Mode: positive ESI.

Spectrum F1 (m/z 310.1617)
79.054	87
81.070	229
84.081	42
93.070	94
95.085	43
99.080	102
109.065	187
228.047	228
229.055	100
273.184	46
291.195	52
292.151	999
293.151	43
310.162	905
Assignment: Likely formula C14H25NO5 ([M+Na]+, ion C14H25NNaO5+). Another ion of the same compound would help confirm this. Confidence 0.90. Elutes at 3.1 min.
Annotated peaks: 310.162: C14H25NNaO5+ (precursor); 292.151: C14H23NNaO4+; 109.065: C7H9O+; 99.080: C6H11O+; 95.085: C7H11+; 93.070: C7H9+; 84.081: C5H10N+; 81.070: C6H9+; 79.054: C6H7+

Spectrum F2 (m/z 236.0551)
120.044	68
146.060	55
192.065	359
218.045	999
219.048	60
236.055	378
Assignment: Likely formula C11H9NO5 ([M+H]+, ion C11H10NO5+). Confidence 0.86. Elutes at 3.1 min.
Annotated peaks: 236.055: C11H10NO5+ (precursor); 218.045: C11H8NO4+; 192.065: C10H10NO3+; 146.060: C9H8NO+; 120.044: C7H6NO+

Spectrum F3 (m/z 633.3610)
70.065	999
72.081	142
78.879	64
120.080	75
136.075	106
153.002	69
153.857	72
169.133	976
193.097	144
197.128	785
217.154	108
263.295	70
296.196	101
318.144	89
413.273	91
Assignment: Likely formula C31H48N6O8 ([M+H]+, ion C31H49N6O8+). Likely class: Polypeptides. Confidence 0.93. Elutes at 3.1 min.
Ranked candidates for C31H48N6O8 [M+H]+: CC(C)C(NC(=O)C(NC(=O)C(NC(=O)C1CCCN1C(=O)C(Cc1ccc(O)cc1)NC(=O)CN)C(C)C)C(C)C)C(=O)O (in silico) 0.22; not listed 0.78
Annotated peaks: 413.273: C20H37N4O5+; 318.144: C16H20N3O4+; 296.196: C15H26N3O3+; 217.154: C10H21N2O3+; 197.128: C10H17N2O2+; 193.097: C10H13N2O2+; 169.133: C9H17N2O+; 153.002: C3H5O7+; 136.075: C8H10NO+; 120.080: C8H10N+; 72.081: C4H10N+; 70.065: C4H8N+

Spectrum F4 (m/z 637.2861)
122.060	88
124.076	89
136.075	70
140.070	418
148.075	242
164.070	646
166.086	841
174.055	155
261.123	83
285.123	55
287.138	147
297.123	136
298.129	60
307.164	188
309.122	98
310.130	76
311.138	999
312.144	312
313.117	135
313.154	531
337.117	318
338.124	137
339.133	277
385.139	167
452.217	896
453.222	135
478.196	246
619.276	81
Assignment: Likely formula C33H40N4O9 ([M+H]+, ion C33H41N4O9+). Likely class: Tetrapyrroles and derivatives. Confidence 0.91. Elutes at 3.1 min.
Ranked candidates for C33H40N4O9 [M+H]+: CC1=C(CCC(=O)O)C(=Cc2[nH]c(CC3NC(=O)C(C(O)CO)=C3C)c(C)c2CCC(=O)O)N=C1C=C1NC(=O)C(C)=C1CCO (in silico) 0.06; Cc1c(C=O)[nH]c(Cc2[nH]c3c(c2C)C(=O)C(C(=O)O)C3c2[nH]c(CC3NC(=O)C(CO)C3C)c(C)c2CCC(=O)O)c1CCO (in silico) 0.05; not listed 0.89
Annotated peaks: 619.276: C33H39N4O8+; 478.196: C26H28N3O6+; 452.217: C25H30N3O5+; 385.139: C20H21N2O6+; 339.133: C19H19N2O4+; 338.124: C16H20NO7+; 337.117: C19H17N2O4+; 313.154: C18H21N2O3+; 313.117: C17H17N2O4+; 312.144: C15H22NO6+; 311.138: C18H19N2O3+; 309.122: C18H17N2O3+; 307.164: C16H23N2O4+; 297.123: C17H17N2O3+; 287.138: C16H19N2O3+; 285.123: C16H17N2O3+; 261.123: C14H17N2O3+; 174.055: C10H8NO2+; 166.086: C9H12NO2+; 164.070: C9H10NO2+; 148.075: C9H10NO+; 140.070: C7H10NO2+; 136.075: C8H10NO+; 124.076: C7H10NO+; 122.060: C7H8NO+

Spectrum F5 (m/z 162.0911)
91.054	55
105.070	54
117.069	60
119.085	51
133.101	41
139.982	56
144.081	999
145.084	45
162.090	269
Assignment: The ion is C10H12NO+. Likely class: Indoles and derivatives. Confidence 1.00. Elutes at 3.2 min.
Annotated peaks: 162.090: C10H12NO+ (precursor); 144.081: C10H10N+; 119.085: C9H11+; 117.069: C9H9+; 105.070: C8H9+; 91.054: C7H7+

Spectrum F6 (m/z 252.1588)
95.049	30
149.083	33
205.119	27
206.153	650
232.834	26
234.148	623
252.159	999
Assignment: The ion is C14H22NO3+. Confidence 1.00. Elutes at 3.1 min.
Annotated peaks: 252.159: C14H22NO3+ (precursor); 234.148: C14H20NO2+; 206.153: C13H20NO+; 95.049: C6H7O+

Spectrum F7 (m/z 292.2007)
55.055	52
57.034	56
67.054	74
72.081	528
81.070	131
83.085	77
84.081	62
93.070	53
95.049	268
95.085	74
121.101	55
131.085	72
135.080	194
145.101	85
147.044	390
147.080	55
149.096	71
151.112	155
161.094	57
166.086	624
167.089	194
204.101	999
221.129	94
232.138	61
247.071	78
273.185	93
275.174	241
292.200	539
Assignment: The ion is C16H26N3O2+. Confidence 0.99. Elutes at 3.0 min.
Annotated peaks: 292.200: C16H26N3O2+ (precursor); 275.174: C16H23N2O2+; 221.129: C12H17N2O2+; 204.101: C12H14NO2+; 166.086: C9H12NO2+; 151.112: C10H15O+; 149.096: C10H13O+; 147.080: C10H11O+; 147.044: C9H7O2+; 145.101: C11H13+; 135.080: C9H11O+; 131.085: C10H11+; 121.101: C9H13+; 95.085: C7H11+; 95.049: C6H7O+; 93.070: C7H9+; 84.081: C5H10N+; 83.085: C6H11+; 81.070: C6H9+; 72.081: C4H10N+; 67.054: C5H7+; 57.034: C3H5O+; 55.055: C4H7+

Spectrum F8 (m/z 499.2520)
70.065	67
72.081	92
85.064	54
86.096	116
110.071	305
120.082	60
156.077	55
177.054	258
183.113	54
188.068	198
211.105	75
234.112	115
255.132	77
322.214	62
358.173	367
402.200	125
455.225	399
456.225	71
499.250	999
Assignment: Likely formula C24H36N4O6 ([M+Na]+, ion C24H36N4NaO6+). Confidence 0.95. Elutes at 3.1 min.
Ranked candidates for C24H36N4O6 [M+Na]+: CCC(C)C(N)C(=O)NC(C(=O)NC(Cc1ccccc1)C(=O)N1CCCC1C(=O)O)C(C)O (in silico) 0.10; CCC(C)C(NC(=O)C(N)C(C)O)C(=O)NC(Cc1ccccc1)C(=O)N1CCCC1C(=O)O (in silico) 0.04; not listed 0.86
Annotated peaks: 499.250: C24H36N4NaO6+ (precursor); 455.225: C22H32N4NaO5+; 358.173: C17H25N3NaO4+; 322.214: C20H29NNaO+; 255.132: C10H20N2NaO4+; 234.112: C13H16NO3+; 211.105: C8H16N2NaO3+; 188.068: C9H11NNaO2+; 183.113: C9H15N2O2+; 177.054: C10H9O3+; 156.077: C6H10N3O2+; 110.071: C5H8N3+; 86.096: C5H12N+; 72.081: C4H10N+; 70.065: C4H8N+

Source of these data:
Organism: Mus musculus
Instrument: Q Exactive
Material: stool
Sleep: ad libitum
Treatment: BBS (control)
Strain: C57BL/6N
Extract: methanol-water (1:1)
Latitude and longitude as deposited: 42.06 N, 87.67 W
Time: necropsy
Method: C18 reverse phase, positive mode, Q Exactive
Title: ONR Primary - Stool
Tags: sleep, GNPS, ONR, Stool, Metabolomics
